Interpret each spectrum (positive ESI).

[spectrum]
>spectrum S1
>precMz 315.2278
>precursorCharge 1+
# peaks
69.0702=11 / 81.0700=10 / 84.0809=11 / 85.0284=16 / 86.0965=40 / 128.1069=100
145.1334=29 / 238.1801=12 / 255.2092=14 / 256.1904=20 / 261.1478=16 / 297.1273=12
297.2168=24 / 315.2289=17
Likely formula C16H30N2O4 ([M+H]+, ion C16H31N2O4+). Estimated probability 0.94. Retention time: 3.2 min.
Assigned peaks: m/z 315.2289 C16H31N2O4+ (precursor); m/z 297.2168 C16H29N2O3+ (loss of H2O); m/z 256.1904 C14H26NO3+ (loss of C2H5NO); m/z 238.1801 C14H24NO2+ (loss of C2H7NO2); m/z 145.1334 C7H17N2O+; m/z 128.1069 C7H14NO+; m/z 86.0965 C5H12N+; m/z 85.0284 C4H5O2+; m/z 84.0809 C5H10N+; m/z 81.0700 C6H9+; m/z 69.0702 C5H9+
Possible structures for C16H30N2O4 [M+H]+ (probability): CC(=O)NCCCCCNC(=O)CCCCCCCC(=O)O (in silico) (0.22); none of these (0.78)

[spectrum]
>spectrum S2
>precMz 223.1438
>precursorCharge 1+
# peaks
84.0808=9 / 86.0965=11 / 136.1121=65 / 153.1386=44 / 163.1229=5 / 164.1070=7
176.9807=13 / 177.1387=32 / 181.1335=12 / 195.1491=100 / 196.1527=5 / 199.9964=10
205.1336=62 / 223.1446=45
The ion is C12H19N2O2+. Class: Organooxygen compounds. Estimated probability 1.00. Retention time: 3.2 min.
Assigned peaks: m/z 223.1446 C12H19N2O2+ (precursor); m/z 205.1336 C12H17N2O+ (loss of H2O); m/z 195.1491 C11H19N2O+ (loss of CO); m/z 181.1335 C10H17N2O+ (loss of C2H2O); m/z 177.1387 C11H17N2+ (loss of CH2O2); m/z 164.1070 C10H14NO+ (loss of C2H5NO); m/z 163.1229 C10H15N2+ (loss of C2H4O2); m/z 153.1386 C9H17N2+ (loss of C3H2O2); m/z 136.1121 C9H14N+ (loss of C3H5NO2); m/z 86.0965 C5H12N+; m/z 84.0808 C5H10N+

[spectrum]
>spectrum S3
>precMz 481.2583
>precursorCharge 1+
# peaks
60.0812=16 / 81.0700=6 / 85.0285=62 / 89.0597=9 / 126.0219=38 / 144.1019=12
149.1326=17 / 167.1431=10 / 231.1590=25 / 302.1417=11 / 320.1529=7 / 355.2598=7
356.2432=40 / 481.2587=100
Likely formula C21H40N2O8S ([M+H]+, ion C21H41N2O8S+). Estimated probability 0.96. Retention time: 3.3 min.
Assigned peaks: m/z 481.2587 C21H41N2O8S+ (precursor); m/z 356.2432 C19H34NO5+; m/z 355.2598 C19H35N2O4+; m/z 320.1529 C14H26NO5S+; m/z 302.1417 C14H24NO4S+; m/z 231.1590 C12H23O4+; m/z 167.1431 C11H19O+; m/z 149.1326 C11H17+; m/z 144.1019 C7H14NO2+; m/z 126.0219 C2H8NO3S+; m/z 89.0597 C4H9O2+; m/z 85.0285 C4H5O2+; m/z 81.0700 C6H9+; m/z 60.0812 C3H10N+
Possible structures for C21H40N2O8S [M+H]+ (probability): C[N+](C)(C)CC(CC(=O)[O-])OC(=O)CCCCCCCCCCC(=O)NCCS(=O)(=O)O (in silico) (0.22); none of these (0.78)

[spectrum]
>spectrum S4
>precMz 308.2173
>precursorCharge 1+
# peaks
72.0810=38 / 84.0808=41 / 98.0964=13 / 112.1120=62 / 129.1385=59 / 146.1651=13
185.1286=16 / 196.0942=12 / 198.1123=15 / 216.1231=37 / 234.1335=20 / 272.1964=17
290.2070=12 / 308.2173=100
Likely formula C13H29N3O5 ([M+H]+, ion C13H30N3O5+). Class: Organooxygen compounds. Estimated probability 0.94. Retention time: 3.3 min.
Assigned peaks: m/z 308.2173 C13H30N3O5+ (precursor); m/z 290.2070 C13H28N3O4+ (loss of H2O); m/z 272.1964 C13H26N3O3+ (loss of 2 H2O); m/z 234.1335 C10H20NO5+ (loss of C3H10N2); m/z 216.1231 C10H18NO4+ (loss of C3H12N2O); m/z 198.1123 C10H16NO3+; m/z 146.1651 C7H20N3+; m/z 129.1385 C7H17N2+; m/z 112.1120 C7H14N+; m/z 98.0964 C6H12N+; m/z 84.0808 C5H10N+; m/z 72.0810 C4H10N+

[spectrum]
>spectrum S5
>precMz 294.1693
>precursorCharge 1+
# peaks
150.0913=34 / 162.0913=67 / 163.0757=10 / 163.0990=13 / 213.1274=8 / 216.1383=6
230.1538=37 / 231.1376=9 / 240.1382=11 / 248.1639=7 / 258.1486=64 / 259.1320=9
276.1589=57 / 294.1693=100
The ion is C16H24NO4+. Estimated probability 1.00. Retention time: 3.3 min.
Assigned peaks: m/z 294.1693 C16H24NO4+ (precursor); m/z 276.1589 C16H22NO3+ (loss of H2O); m/z 259.1320 C16H19O3+ (loss of H2O + NH3); m/z 258.1486 C16H20NO2+ (loss of 2 H2O); m/z 248.1639 C15H22NO2+ (loss of CH2O2); m/z 240.1382 C16H18NO+ (loss of 3 H2O); m/z 231.1376 C15H19O2+ (loss of CH5NO2); m/z 230.1538 C15H20NO+ (loss of CH2O2 + H2O); m/z 216.1383 C14H18NO+ (loss of C2H6O3); m/z 213.1274 C15H17O+ (loss of CH7NO3); m/z 163.0990 C10H13NO+•; m/z 163.0757 C10H11O2+; m/z 162.0913 C10H12NO+; m/z 150.0913 C9H12NO+

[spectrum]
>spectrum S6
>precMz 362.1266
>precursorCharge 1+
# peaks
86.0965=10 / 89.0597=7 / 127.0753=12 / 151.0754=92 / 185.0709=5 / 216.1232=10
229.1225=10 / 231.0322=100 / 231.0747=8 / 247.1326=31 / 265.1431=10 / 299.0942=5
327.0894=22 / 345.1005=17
Likely formula C15H20O7S ([M+NH4]+, ion C15H24NO7S+). Estimated probability 0.95. Retention time: 3.4 min.
Assigned peaks: m/z 345.1005 C15H21O7S+ (loss of NH3); m/z 327.0894 C15H19O6S+ (loss of H2O + NH3); m/z 299.0942 C14H19O5S+ (loss of CH5NO2); m/z 265.1431 C15H21O4+ (loss of H3NO3S); m/z 231.0322 C9H11O5S+; m/z 216.1232 C10H18NO4+; m/z 151.0754 C9H11O2+; m/z 127.0753 C7H11O2+; m/z 89.0597 C4H9O2+
Possible structures for C15H20O7S [M+NH4]+ (probability): gamma-CEHC sulfate, Cc1c(OS(=O)(=O)O)cc2c(c1C)OC(C)(CCC(=O)O)CC2 (0.49); CC1(CCC(=O)O)CCc2cccc(CCOS(=O)(=O)O)c2O1 (0.03); none of these (0.48)

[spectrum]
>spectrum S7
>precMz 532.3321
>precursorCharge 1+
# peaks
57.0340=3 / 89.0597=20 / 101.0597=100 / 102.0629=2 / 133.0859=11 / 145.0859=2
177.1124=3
Likely formula C23H46O12 ([M+NH4]+, ion C23H50NO12+). Estimated probability 0.93. Retention time: 3.5 min.
Assigned peaks: m/z 101.0597 C5H9O2+; m/z 89.0597 C4H9O2+
Possible structures for C23H46O12 [M+NH4]+ (probability): COC(=O)CCCOCCOCCOCCOCCOCCOCCOCCOCCOCCO (in silico) (0.04); CCOC(=O)CCOCCOCCOCCOCCOCCOCCOCCOCCOCCO (0.04); OCCOCCOCCOCCOCCOCCOCCOCCOCCOCCOCC1CO1 (0.03); none of these (0.89)

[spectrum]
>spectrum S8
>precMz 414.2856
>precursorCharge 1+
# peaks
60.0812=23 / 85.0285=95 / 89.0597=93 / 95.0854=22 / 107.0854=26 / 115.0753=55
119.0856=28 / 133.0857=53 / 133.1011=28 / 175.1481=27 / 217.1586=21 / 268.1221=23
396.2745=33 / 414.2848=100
acylcarnitine; CAR 15:2;O2; C22H39NO6; [M+H]+. Retention time: 3.5 min.
Assigned peaks: m/z 414.2848 C22H40NO6+ (precursor); m/z 396.2745 C22H38NO5+ (loss of H2O); m/z 217.1586 C15H21O+; m/z 175.1481 C13H19+; m/z 119.0856 C9H11+; m/z 115.0753 C6H11O2+; m/z 107.0854 C8H11+; m/z 95.0854 C7H11+; m/z 85.0285 C4H5O2+; m/z 60.0812 C3H10N+

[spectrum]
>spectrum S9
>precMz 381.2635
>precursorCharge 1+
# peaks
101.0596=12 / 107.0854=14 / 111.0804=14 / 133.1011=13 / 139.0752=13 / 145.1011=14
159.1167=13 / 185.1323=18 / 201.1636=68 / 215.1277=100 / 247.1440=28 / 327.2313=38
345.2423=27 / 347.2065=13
The ion is C22H37O5+. Estimated probability 1.00. Retention time: 3.7 min.
Assigned peaks: m/z 345.2423 C22H33O3+ (loss of 2 H2O); m/z 327.2313 C22H31O2+ (loss of 3 H2O); m/z 215.1277 C11H19O4+; m/z 201.1636 C15H21+; m/z 185.1323 C14H17+; m/z 159.1167 C12H15+; m/z 145.1011 C11H13+; m/z 139.0752 C8H11O2+; m/z 111.0804 C7H11O+; m/z 107.0854 C8H11+; m/z 101.0596 C5H9O2+

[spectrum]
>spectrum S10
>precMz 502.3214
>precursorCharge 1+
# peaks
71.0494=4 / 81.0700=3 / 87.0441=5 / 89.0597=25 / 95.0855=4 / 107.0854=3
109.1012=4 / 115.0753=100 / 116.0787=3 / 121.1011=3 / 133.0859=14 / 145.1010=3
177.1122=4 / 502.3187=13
Likely formula C22H44O11 ([M+NH4]+, ion C22H48NO11+). Estimated probability 0.95. Retention time: 3.7 min.
Assigned peaks: m/z 502.3187 C22H48NO11+ (precursor); m/z 115.0753 C6H11O2+; m/z 89.0597 C4H9O2+; m/z 87.0441 C4H7O2+; m/z 71.0494 C4H7O+
Possible structures for C22H44O11 [M+NH4]+ (probability): CCCC(=O)OCCOCCOCCOCCOCCOCCOCCOCCOCCO (0.47); CC(C)C(=O)OCCOCCOCCOCCOCCOCCOCCOCCOCCO (in silico) (0.06); C=COCCOCCOCCOCCOCCOCCOCCOCCOCCOCCO (0.05); none of these (0.42)

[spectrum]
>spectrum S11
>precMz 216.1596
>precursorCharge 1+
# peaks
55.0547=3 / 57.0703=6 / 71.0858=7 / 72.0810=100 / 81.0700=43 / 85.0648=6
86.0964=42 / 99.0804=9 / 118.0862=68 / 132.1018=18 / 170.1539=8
Level 3: related to the [M+H]+ ion of a known compound, CCCCCCCCC(=O)NC(CCC)C(=O)O, with -C3H6 (-42.0470 Da). That gives C11H21NO3 ([M+H]+). Suggests C3H6 fewer (shorter chain). The scaffold is a hypothesis. Retention time: 3.8 min.
Assigned peaks: m/z 170.1539 C10H20NO+ (loss of CH2O2); m/z 132.1018 C6H14NO2+ (loss of C5H8O); m/z 118.0862 C5H12NO2+ (loss of C6H10O); m/z 99.0804 C6H11O+; m/z 86.0964 C5H12N+; m/z 85.0648 C5H9O+; m/z 81.0700 C6H9+; m/z 72.0810 C4H10N+; m/z 71.0858 C5H11+; m/z 57.0703 C4H9+; m/z 55.0547 C4H7+

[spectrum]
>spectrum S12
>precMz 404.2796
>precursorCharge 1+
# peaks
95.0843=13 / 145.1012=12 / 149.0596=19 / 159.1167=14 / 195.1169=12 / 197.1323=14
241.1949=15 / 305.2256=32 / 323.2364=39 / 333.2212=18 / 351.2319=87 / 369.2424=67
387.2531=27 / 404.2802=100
The ion is C24H38NO4+. Estimated probability 1.00. Retention time: 3.9 min.
Assigned peaks: m/z 404.2802 C24H38NO4+ (precursor); m/z 387.2531 C24H35O4+ (loss of NH3); m/z 369.2424 C24H33O3+ (loss of H2O + NH3); m/z 351.2319 C24H31O2+ (loss of 2 H2O + NH3); m/z 333.2212 C24H29O+ (loss of H9NO3); m/z 323.2364 C23H31O+ (loss of CH7NO3); m/z 305.2256 C23H29+ (loss of CH9NO4); m/z 241.1949 C18H25+; m/z 197.1323 C15H17+; m/z 195.1169 C15H15+; m/z 159.1167 C12H15+; m/z 149.0596 C9H9O2+; m/z 145.1012 C11H13+

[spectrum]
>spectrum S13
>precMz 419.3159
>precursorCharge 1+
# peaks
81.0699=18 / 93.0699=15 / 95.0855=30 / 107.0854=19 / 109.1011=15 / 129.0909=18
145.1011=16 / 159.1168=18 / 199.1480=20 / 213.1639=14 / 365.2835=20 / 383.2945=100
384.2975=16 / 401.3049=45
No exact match. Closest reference: cholic acid, CC(CCC(=O)O)C1CCC2C3C(O)CC4CC(O)CCC4(C)C3CC(O)C12C ([M+H-H2O]+ 391.2843), shifted by +28.0313 (+C2H4). That gives C26H43O4+. Treat the relationship as a lead only. Retention time: 3.9 min.
Assigned peaks: m/z 401.3049 C26H41O3+ (loss of H2O); m/z 383.2945 C26H39O2+ (loss of 2 H2O); m/z 365.2835 C26H37O+ (loss of 3 H2O); m/z 213.1639 C16H21+; m/z 199.1480 C15H19+; m/z 159.1168 C12H15+; m/z 145.1011 C11H13+; m/z 129.0909 C7H13O2+; m/z 109.1011 C8H13+; m/z 107.0854 C8H11+; m/z 95.0855 C7H11+; m/z 93.0699 C7H9+; m/z 81.0699 C6H9+

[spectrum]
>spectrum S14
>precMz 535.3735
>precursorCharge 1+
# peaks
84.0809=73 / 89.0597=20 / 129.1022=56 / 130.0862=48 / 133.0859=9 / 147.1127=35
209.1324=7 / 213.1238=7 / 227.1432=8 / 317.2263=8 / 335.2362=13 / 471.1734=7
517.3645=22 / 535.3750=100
Level 3: related to the [M+H]+ ion of Lys-bMCA, CC(CCC(=O)NC(CCCCN)C(=O)O)C1CCC2C3C(O)C(O)C4CC(O)CCC4(C)C3CCC12C, with -H2 (-2.0157 Da). Formula C30H50N2O6, [M+H]+. Treat the relationship as a lead only. Retention time: 3.9 min.
Assigned peaks: m/z 535.3750 C30H51N2O6+ (precursor); m/z 517.3645 C30H49N2O5+ (loss of H2O); m/z 227.1432 C16H19O+; m/z 209.1324 C16H17+; m/z 147.1127 C6H15N2O2+; m/z 130.0862 C6H12NO2+; m/z 129.1022 C6H13N2O+; m/z 84.0809 C5H10N+

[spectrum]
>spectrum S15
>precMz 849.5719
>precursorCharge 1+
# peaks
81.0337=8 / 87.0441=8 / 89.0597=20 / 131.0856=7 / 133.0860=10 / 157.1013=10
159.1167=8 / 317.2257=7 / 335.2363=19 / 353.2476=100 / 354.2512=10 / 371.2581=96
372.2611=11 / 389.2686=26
The ion is C48H81O12+. Class: Steroids and steroid derivatives. Estimated probability 1.00. Retention time: 4.0 min.
Assigned peaks: m/z 389.2686 C24H37O4+; m/z 371.2581 C24H35O3+; m/z 353.2476 C24H33O2+; m/z 335.2363 C24H31O+; m/z 317.2257 C24H29+; m/z 159.1167 C12H15+; m/z 157.1013 C12H13+; m/z 131.0856 C10H11+; m/z 87.0441 C4H7O2+; m/z 81.0337 C5H5O+
Possible structures for C24H40O6 [2M+H]+ (probability): CC(CCC(=O)O)C1CCC2C3C(O)C(O)C4CC(O)CCC4(C)C3CC(O)C12C (0.30); 1beta-Hydroxycholic acid, CC(CCC(=O)O)C1CCC2C3C(O)CC4CC(O)CC(O)C4(C)C3CC(O)C12C (0.07); 2b-Hydroxycholate, CC(CCC(=O)O)C1CCC2C3C(O)CC4CC(O)C(O)CC4(C)C3CC(O)C12C (0.06); CC(CCC(=O)O)C1CCC2C3C(O)CC4(O)CC(O)CCC4(C)C3CC(O)C12C (0.04); none of these (0.53)

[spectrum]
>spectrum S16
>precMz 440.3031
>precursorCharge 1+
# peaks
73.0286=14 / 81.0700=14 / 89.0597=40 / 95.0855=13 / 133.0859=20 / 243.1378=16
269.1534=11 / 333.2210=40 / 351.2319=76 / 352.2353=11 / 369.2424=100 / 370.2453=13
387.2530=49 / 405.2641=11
Likely formula C24H38O6 ([M+NH4]+, ion C24H42NO6+). Class: Steroids and steroid derivatives. Estimated probability 0.93. Retention time: 4.0 min.
Assigned peaks: m/z 405.2641 C24H37O5+ (loss of H2O + NH3); m/z 387.2530 C24H35O4+ (loss of 2 H2O + NH3); m/z 369.2424 C24H33O3+ (loss of H9NO3); m/z 351.2319 C24H31O2+ (loss of H11NO4); m/z 95.0855 C7H11+; m/z 81.0700 C6H9+; m/z 73.0286 C3H5O2+
Possible structures for C24H38O6 [M+NH4]+ (probability): CC(CCC(=O)O)C1CCC2C3C(=O)C(O)C4CC(O)CCC4(C)C3CC(O)C12C (0.15); CC(CCC(=O)O)C1CCC2C3C(O)CC4CC(=O)C(O)CC4(C)C3CC(O)C12C (0.03); none of these (0.82)

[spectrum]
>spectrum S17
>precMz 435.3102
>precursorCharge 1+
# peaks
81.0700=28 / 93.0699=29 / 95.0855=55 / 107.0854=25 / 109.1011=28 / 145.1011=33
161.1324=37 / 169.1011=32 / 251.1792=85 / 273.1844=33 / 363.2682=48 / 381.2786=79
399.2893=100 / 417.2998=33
Level 3: related to the [M+H]+ ion of cholic acid, CC(CCC(=O)O)C1CCC2C3C(O)CC4CC(O)CCC4(C)C3CC(O)C12C, with +C2H2 (+26.0157 Da). Formula C26H42O5, [M+H]+. The link is tentative. Retention time: 4.1 min.
Assigned peaks: m/z 399.2893 C26H39O3+ (loss of 2 H2O); m/z 381.2786 C26H37O2+ (loss of 3 H2O); m/z 363.2682 C26H35O+ (loss of H8O4); m/z 273.1844 C18H25O2+; m/z 169.1011 C13H13+; m/z 161.1324 C12H17+; m/z 145.1011 C11H13+; m/z 109.1011 C8H13+; m/z 107.0854 C8H11+; m/z 95.0855 C7H11+; m/z 93.0699 C7H9+

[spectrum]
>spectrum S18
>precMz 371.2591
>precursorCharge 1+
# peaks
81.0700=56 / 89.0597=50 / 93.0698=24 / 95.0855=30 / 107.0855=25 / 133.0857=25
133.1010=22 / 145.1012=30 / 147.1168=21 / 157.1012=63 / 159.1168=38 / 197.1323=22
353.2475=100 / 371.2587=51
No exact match. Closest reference: Gitoxigenin, CC12CCC(O)CC1CCC1C2CCC2(C)C(C3=CC(=O)OC3)C(O)CC12O ([M+H-H2O]+ 373.2373), shifted by -1.9793 (+CH2 -O). Ion formula C24H35O3+. The link is tentative. Retention time: 4.1 min.
Assigned peaks: m/z 371.2587 C24H35O3+ (precursor); m/z 353.2475 C24H33O2+ (loss of H2O); m/z 197.1323 C15H17+; m/z 159.1168 C12H15+; m/z 157.1012 C12H13+; m/z 147.1168 C11H15+; m/z 145.1012 C11H13+; m/z 107.0855 C8H11+; m/z 95.0855 C7H11+; m/z 93.0698 C7H9+; m/z 81.0700 C6H9+

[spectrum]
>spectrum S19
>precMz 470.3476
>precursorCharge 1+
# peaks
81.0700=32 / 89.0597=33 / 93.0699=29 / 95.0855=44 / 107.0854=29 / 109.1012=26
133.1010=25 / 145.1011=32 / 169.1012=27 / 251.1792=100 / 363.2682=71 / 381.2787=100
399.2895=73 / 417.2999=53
Likely formula C26H44O6 ([M+NH4]+, ion C26H48NO6+). Class: Steroids and steroid derivatives. Estimated probability 0.94. Retention time: 4.1 min.
Assigned peaks: m/z 417.2999 C26H41O4+ (loss of 2 H2O + NH3); m/z 399.2895 C26H39O3+ (loss of H9NO3); m/z 381.2787 C26H37O2+ (loss of H11NO4); m/z 251.1792 C19H23+; m/z 169.1012 C13H13+; m/z 145.1011 C11H13+; m/z 109.1012 C8H13+; m/z 107.0854 C8H11+; m/z 95.0855 C7H11+; m/z 93.0699 C7H9+; m/z 81.0700 C6H9+
Possible structures for C26H44O6 [M+NH4]+ (probability): CCC1C(O)C2C(CC(O)C3(C)C2CC(O)C3C(C)CCC(=O)O)C2(C)CCC(O)CC12 (0.09); CC(C=CC(C)C1CC(O)C2C1(C)CCC1C3(C)CCC(O)C(O)C3C(O)CC12O)CO (0.03); none of these (0.88)

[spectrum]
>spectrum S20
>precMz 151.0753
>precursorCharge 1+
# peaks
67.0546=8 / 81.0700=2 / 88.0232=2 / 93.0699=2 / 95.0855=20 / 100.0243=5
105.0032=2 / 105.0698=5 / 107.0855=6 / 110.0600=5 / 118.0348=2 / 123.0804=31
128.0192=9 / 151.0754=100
The ion is C9H11O2+. Estimated probability 1.00. Retention time: 4.2 min.
Assigned peaks: m/z 151.0754 C9H11O2+ (precursor); m/z 123.0804 C8H11O+ (loss of CO); m/z 107.0855 C8H11+ (loss of CO2); m/z 105.0698 C8H9+ (loss of CH2O2); m/z 95.0855 C7H11+ (loss of C2O2); m/z 93.0699 C7H9+ (loss of C2H2O2); m/z 81.0700 C6H9+ (loss of C3H2O2); m/z 67.0546 C5H7+ (loss of C4H4O2)

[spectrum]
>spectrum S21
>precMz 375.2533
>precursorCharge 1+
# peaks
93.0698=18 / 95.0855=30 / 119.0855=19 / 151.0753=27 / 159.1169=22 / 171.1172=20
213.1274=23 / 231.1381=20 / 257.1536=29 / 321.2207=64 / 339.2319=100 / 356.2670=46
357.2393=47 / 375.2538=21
The ion is C23H35O4+. Estimated probability 1.00. Retention time: 4.2 min.
Assigned peaks: m/z 375.2538 C23H35O4+ (precursor); m/z 339.2319 C23H31O2+ (loss of 2 H2O); m/z 321.2207 C23H29O+ (loss of 3 H2O); m/z 257.1536 C17H21O2+; m/z 231.1381 C15H19O2+; m/z 213.1274 C15H17O+; m/z 171.1172 C13H15+; m/z 159.1169 C12H15+; m/z 151.0753 C9H11O2+; m/z 119.0855 C9H11+; m/z 95.0855 C7H11+; m/z 93.0698 C7H9+
Possible structures (probability): CC(CC(=O)O)C1CCC2C3C(=O)CC4CC(O)CCC4(C)C3CC(O)C12C as [M+H-H2O]+ (0.40); CC12CCC(O)CC1CCC1C2CC(O)C2(C)C(C3=CC(=O)OC3)CCC12 as [M+H]+ (0.07); Digitoxigenin, CC12CCC(O)CC1CCC1C2CCC2(C)C(C3=CC(=O)OC3)CCC12O as [M+H]+ (0.04); CC12CCC(O)CC1CC(=O)C1C2CC(O)C2(C)C(CCCC(=O)O)CCC12 as [M+H-H2O]+ (0.03); none of these (0.46)

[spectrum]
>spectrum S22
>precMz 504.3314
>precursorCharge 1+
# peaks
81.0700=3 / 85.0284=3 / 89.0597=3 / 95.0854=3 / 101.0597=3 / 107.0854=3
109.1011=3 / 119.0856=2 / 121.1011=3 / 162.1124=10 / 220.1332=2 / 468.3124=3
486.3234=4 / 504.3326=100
Best ion formula, uncertain: C29H46NO6+. Estimated probability 0.75. Retention time: 4.2 min.
Assigned peaks: m/z 504.3326 C29H46NO6+ (precursor); m/z 486.3234 C29H44NO5+ (loss of H2O); m/z 468.3124 C29H42NO4+ (loss of 2 H2O); m/z 220.1332 C13H18NO2+; m/z 162.1124 C7H16NO3+; m/z 121.1011 C9H13+; m/z 119.0856 C9H11+; m/z 109.1011 C8H13+; m/z 107.0854 C8H11+; m/z 101.0597 C5H9O2+; m/z 95.0854 C7H11+; m/z 85.0284 C4H5O2+; m/z 81.0700 C6H9+

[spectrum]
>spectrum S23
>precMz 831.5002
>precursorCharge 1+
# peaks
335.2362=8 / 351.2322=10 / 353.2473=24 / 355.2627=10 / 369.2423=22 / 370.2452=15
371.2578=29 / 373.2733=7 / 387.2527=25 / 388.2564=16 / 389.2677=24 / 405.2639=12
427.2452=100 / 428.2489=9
The ion is C48H72NaO10+. Estimated probability 0.99. Retention time: 4.3 min.
Assigned peaks: m/z 427.2452 C24H36NaO5+; m/z 405.2639 C24H37O5+; m/z 388.2564 C22H37NaO4+•; m/z 387.2527 C24H35O4+; m/z 373.2733 C24H37O3+; m/z 371.2578 C24H35O3+; m/z 369.2423 C24H33O3+; m/z 355.2627 C24H35O2+; m/z 353.2473 C24H33O2+; m/z 351.2322 C24H31O2+

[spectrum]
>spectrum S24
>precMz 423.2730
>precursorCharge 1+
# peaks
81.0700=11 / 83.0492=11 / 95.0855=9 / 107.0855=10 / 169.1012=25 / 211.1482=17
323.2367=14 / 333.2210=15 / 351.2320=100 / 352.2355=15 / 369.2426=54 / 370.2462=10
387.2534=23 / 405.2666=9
Likely formula C24H38O6 ([M+H]+, ion C24H39O6+). Estimated probability 0.95. Retention time: 4.3 min.
Assigned peaks: m/z 387.2534 C24H35O4+ (loss of 2 H2O); m/z 369.2426 C24H33O3+ (loss of 3 H2O); m/z 351.2320 C24H31O2+ (loss of H8O4); m/z 333.2210 C24H29O+ (loss of H10O5); m/z 323.2367 C23H31O+; m/z 211.1482 C16H19+; m/z 169.1012 C13H13+; m/z 107.0855 C8H11+; m/z 95.0855 C7H11+; m/z 83.0492 C5H7O+; m/z 81.0700 C6H9+
Possible structures for C24H38O6 [M+H]+ (probability): CC(CCC(=O)O)C1CCC2C3C(O)CC4CC(O)CCC4(C)C3C(=O)C(O)C12C (0.23); CC(CCC(=O)O)C1CCC2C3C(=O)C(O)C4CC(O)CCC4(C)C3CC(O)C12C (0.14); CC(CCC(=O)O)C1CCC2C3C(O)CC4CC(O)CCC4(C)C3(O)CC(=O)C12C (0.04); none of these (0.59)

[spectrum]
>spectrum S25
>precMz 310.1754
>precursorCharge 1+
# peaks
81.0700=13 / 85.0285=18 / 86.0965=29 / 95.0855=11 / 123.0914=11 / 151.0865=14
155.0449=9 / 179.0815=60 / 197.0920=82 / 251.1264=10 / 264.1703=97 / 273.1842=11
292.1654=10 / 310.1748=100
Likely formula C15H23N3O4 ([M+H]+, ion C15H24N3O4+). Estimated probability 0.73. Retention time: 4.3 min.
Assigned peaks: m/z 310.1748 C15H24N3O4+ (precursor); m/z 292.1654 C15H22N3O3+ (loss of H2O); m/z 264.1703 C14H22N3O2+ (loss of CH2O2); m/z 251.1264 C12H17N3O3+•; m/z 197.0920 C9H13N2O3+; m/z 179.0815 C9H11N2O2+; m/z 155.0449 C6H7N2O3+; m/z 151.0865 C8H11N2O+; m/z 123.0914 C7H11N2+; m/z 95.0855 C7H11+; m/z 86.0965 C5H12N+; m/z 85.0285 C4H5O2+; m/z 81.0700 C6H9+

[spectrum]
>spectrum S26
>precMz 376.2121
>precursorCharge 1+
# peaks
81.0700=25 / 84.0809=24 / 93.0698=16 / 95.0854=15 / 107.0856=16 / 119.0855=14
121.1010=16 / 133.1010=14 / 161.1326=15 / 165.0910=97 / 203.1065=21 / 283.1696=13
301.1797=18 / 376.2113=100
Formula C21H29NO5 ([M+H]+), rings plus double bonds: 8. No structure assigned. Retention time: 4.3 min.
Assigned peaks: m/z 376.2113 C21H30NO5+ (precursor); m/z 301.1797 C19H25O3+ (loss of C2H5NO2); m/z 283.1696 C19H23O2+ (loss of C2H7NO3); m/z 203.1065 C13H15O2+; m/z 165.0910 C10H13O2+; m/z 161.1326 C12H17+; m/z 121.1010 C9H13+; m/z 119.0855 C9H11+; m/z 107.0856 C8H11+; m/z 95.0854 C7H11+; m/z 93.0698 C7H9+; m/z 84.0809 C5H10N+; m/z 81.0700 C6H9+

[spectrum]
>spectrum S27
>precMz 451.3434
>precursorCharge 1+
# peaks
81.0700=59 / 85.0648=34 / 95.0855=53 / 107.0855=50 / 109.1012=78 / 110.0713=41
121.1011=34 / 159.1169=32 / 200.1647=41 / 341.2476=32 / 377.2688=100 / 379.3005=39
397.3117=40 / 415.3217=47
The ion is C27H47O5+. Estimated probability 0.99. Retention time: 4.3 min.
Assigned peaks: m/z 415.3217 C27H43O3+ (loss of 2 H2O); m/z 397.3117 C27H41O2+ (loss of 3 H2O); m/z 379.3005 C27H39O+ (loss of H8O4); m/z 377.2688 C23H37O4+ (loss of C4H10O); m/z 159.1169 C12H15+; m/z 121.1011 C9H13+; m/z 109.1012 C8H13+; m/z 107.0855 C8H11+; m/z 95.0855 C7H11+; m/z 85.0648 C5H9O+; m/z 81.0700 C6H9+

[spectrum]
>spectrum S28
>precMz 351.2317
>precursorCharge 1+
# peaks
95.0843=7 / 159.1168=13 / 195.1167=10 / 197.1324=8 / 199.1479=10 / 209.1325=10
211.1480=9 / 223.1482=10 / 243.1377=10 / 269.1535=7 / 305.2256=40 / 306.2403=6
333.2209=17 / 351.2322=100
The ion is C24H31O2+. Possibly formed in the source. Estimated probability 1.00. Retention time: 4.3 min.
Assigned peaks: m/z 351.2322 C24H31O2+ (precursor); m/z 333.2209 C24H29O+ (loss of H2O); m/z 305.2256 C23H29+ (loss of CH2O2); m/z 269.1535 C18H21O2+ (loss of C6H10); m/z 243.1377 C16H19O2+; m/z 223.1482 C17H19+; m/z 211.1480 C16H19+; m/z 209.1325 C16H17+; m/z 199.1479 C15H19+; m/z 197.1324 C15H17+; m/z 195.1167 C15H15+; m/z 159.1168 C12H15+

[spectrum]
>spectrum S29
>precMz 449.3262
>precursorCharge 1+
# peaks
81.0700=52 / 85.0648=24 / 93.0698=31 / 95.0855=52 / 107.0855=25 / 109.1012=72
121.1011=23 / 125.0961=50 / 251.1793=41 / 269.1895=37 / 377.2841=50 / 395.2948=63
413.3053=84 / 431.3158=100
The ion is C27H45O5+. Estimated probability 1.00. Retention time: 4.4 min.
Assigned peaks: m/z 431.3158 C27H43O4+ (loss of H2O); m/z 413.3053 C27H41O3+ (loss of 2 H2O); m/z 395.2948 C27H39O2+ (loss of 3 H2O); m/z 377.2841 C27H37O+ (loss of H8O4); m/z 125.0961 C8H13O+; m/z 121.1011 C9H13+; m/z 109.1012 C8H13+; m/z 107.0855 C8H11+; m/z 95.0855 C7H11+; m/z 93.0698 C7H9+; m/z 85.0648 C5H9O+; m/z 81.0700 C6H9+

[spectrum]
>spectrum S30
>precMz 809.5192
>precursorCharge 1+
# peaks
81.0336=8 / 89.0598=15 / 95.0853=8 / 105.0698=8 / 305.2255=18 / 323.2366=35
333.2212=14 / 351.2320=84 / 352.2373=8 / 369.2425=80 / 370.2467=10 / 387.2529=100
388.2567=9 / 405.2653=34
The ion is C48H73O10+. Estimated probability 0.99. Retention time: 4.4 min.
Assigned peaks: m/z 405.2653 C24H37O5+; m/z 387.2529 C24H35O4+; m/z 369.2425 C24H33O3+; m/z 351.2320 C24H31O2+; m/z 333.2212 C24H29O+; m/z 323.2366 C23H31O+; m/z 305.2255 C23H29+; m/z 105.0698 C8H9+; m/z 95.0853 C7H11+; m/z 81.0336 C5H5O+

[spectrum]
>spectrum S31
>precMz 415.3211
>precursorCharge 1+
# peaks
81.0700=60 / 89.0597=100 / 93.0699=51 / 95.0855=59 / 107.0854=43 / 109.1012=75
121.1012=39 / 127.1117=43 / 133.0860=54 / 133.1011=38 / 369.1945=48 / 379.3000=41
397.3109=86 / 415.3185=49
Level 3: related to the [M+H-H2O]+ ion of 24-oxocholesterol (LMST01010133), CC(C)C(=O)CCC(C)C1CCC2C3CC=C4CC(O)CCC4(C)C3CCC12C, with +O2 (+31.9898 Da). Ion formula C27H43O3+. The link is tentative. May be an in-source fragment of S27. Retention time: 4.4 min.
Assigned peaks: m/z 415.3185 C27H43O3+ (precursor); m/z 397.3109 C27H41O2+ (loss of H2O); m/z 127.1117 C8H15O+; m/z 121.1012 C9H13+; m/z 109.1012 C8H13+; m/z 107.0854 C8H11+; m/z 95.0855 C7H11+; m/z 93.0699 C7H9+; m/z 81.0700 C6H9+

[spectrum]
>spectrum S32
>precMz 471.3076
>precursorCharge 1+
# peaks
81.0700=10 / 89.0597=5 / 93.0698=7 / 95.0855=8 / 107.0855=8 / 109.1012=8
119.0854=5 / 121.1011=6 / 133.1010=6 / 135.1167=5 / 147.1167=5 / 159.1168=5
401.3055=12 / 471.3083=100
The ion is C27H44NaO5+. This ion alone may not settle the call. Estimated probability 0.97. Retention time: 4.4 min.
Assigned peaks: m/z 471.3083 C27H44NaO5+ (precursor); m/z 401.3055 C26H41O3+ (loss of CH3NaO2); m/z 159.1168 C12H15+; m/z 147.1167 C11H15+; m/z 135.1167 C10H15+; m/z 121.1011 C9H13+; m/z 119.0854 C9H11+; m/z 109.1012 C8H13+; m/z 107.0855 C8H11+; m/z 95.0855 C7H11+; m/z 93.0698 C7H9+; m/z 81.0700 C6H9+

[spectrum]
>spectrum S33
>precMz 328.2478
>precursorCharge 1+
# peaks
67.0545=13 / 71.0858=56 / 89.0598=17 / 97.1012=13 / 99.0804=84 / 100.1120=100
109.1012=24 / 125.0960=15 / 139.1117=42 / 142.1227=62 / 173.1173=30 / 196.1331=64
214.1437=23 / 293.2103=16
The ion is C18H34NO4+. Estimated probability 0.99. Retention time: 4.4 min.
Assigned peaks: m/z 293.2103 C18H29O3+ (loss of H2O + NH3); m/z 214.1437 C11H20NO3+; m/z 196.1331 C11H18NO2+; m/z 173.1173 C9H17O3+; m/z 142.1227 C8H16NO+; m/z 139.1117 C9H15O+; m/z 125.0960 C8H13O+; m/z 109.1012 C8H13+; m/z 100.1120 C6H14N+; m/z 99.0804 C6H11O+; m/z 97.1012 C7H13+; m/z 71.0858 C5H11+; m/z 67.0545 C5H7+

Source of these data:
Species: Homo sapiens
Mass spectrometer: Q Exactive
Study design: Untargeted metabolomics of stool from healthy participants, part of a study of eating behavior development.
Material: stool
Method: C18 RP-UHPLC, Q Exactive, positive mode
Extract: ethanol-water (9:1)
Clinical group: healthy
Dataset: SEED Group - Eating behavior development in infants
